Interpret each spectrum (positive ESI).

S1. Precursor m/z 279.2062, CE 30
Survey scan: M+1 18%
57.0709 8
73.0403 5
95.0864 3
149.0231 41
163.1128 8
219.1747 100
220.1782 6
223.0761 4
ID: Likely formula C16H26N2O2 ([M+H]+, ion C16H27N2O2+). Class: Benzene and substituted derivatives. It comes off at 966 s.
Chance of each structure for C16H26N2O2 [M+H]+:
  (3,5-ditert-butyl-4-hydroxyphenyl)methylurea, CC(C)(C)c1cc(CNC(N)=O)cc(C(C)(C)C)c1O (0.26)
  CN(Cc1cc(C(C)(C)C)c(O)c(C(C)(C)C)c1)N=O (in silico) (0.12)
  not listed (0.62)
Peak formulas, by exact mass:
  219.1747 = C15H23O+ (CH4N2O lost)
  163.1128 = C11H15O+
  73.0403 = C2H5N2O+
  57.0709 = C4H9+

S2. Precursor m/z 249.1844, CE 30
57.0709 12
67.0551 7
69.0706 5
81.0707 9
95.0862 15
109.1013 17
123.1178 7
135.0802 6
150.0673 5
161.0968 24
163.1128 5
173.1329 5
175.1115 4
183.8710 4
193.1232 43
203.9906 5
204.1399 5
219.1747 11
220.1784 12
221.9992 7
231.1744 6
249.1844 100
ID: Composition C16H25O2+; not identified further. It comes off at 966 s.
Peak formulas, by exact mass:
  249.1844 = precursor
  231.1744 = C16H23O+ (H2O lost)
  219.1747 = C15H23O+ (CH2O lost)
  193.1232 = C12H17O2+ (C4H8 lost)
  175.1115 = C12H15O+ (C4H10O lost)
  173.1329 = C13H17+ (C3H8O2 lost)
  163.1128 = C11H15O+ (C5H10O lost)
  161.0968 = C11H13O+ (C5H12O lost)
  150.0673 = C9H10O2+•
  135.0802 = C9H11O+
  123.1178 = C9H15+
  109.1013 = C8H13+
  95.0862 = C7H11+
  81.0707 = C6H9+
  69.0706 = C5H9+
  67.0551 = C5H7+
  57.0709 = C4H9+

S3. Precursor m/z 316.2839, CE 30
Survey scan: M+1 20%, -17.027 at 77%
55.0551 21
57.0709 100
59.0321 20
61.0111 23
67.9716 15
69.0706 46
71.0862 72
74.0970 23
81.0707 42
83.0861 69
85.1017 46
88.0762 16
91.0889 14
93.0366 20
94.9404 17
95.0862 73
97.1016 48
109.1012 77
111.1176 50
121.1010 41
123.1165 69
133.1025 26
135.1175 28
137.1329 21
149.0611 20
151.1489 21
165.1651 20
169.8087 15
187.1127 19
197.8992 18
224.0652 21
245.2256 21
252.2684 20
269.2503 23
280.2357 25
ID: Composition C18H38NO3+; not identified further. It comes off at 968 s.
Peak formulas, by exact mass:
  165.1651 = C12H21+
  151.1489 = C11H19+
  137.1329 = C10H17+
  135.1175 = C10H15+
  133.1025 = C10H13+
  123.1165 = C9H15+
  121.1010 = C9H13+
  111.1176 = C8H15+
  109.1012 = C8H13+
  97.1016 = C7H13+
  95.0862 = C7H11+
  85.1017 = C6H13+
  83.0861 = C6H11+
  81.0707 = C6H9+
  71.0862 = C5H11+
  69.0706 = C5H9+
  57.0709 = C4H9+
  55.0551 = C4H7+

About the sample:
Source: Homo sapiens
Instrument: Agilent 6545 QTOF
Sample: extract: 80% methanol; strain: MDA-MB-231; material: breast cancer cells; genotype: KDM2B knockdown (shKDM2B); chromatography: Reversed phase; Agilent InfityLab Poroshell 120 SB-C18 (100 x 2.1mm, 2.7um)
Study: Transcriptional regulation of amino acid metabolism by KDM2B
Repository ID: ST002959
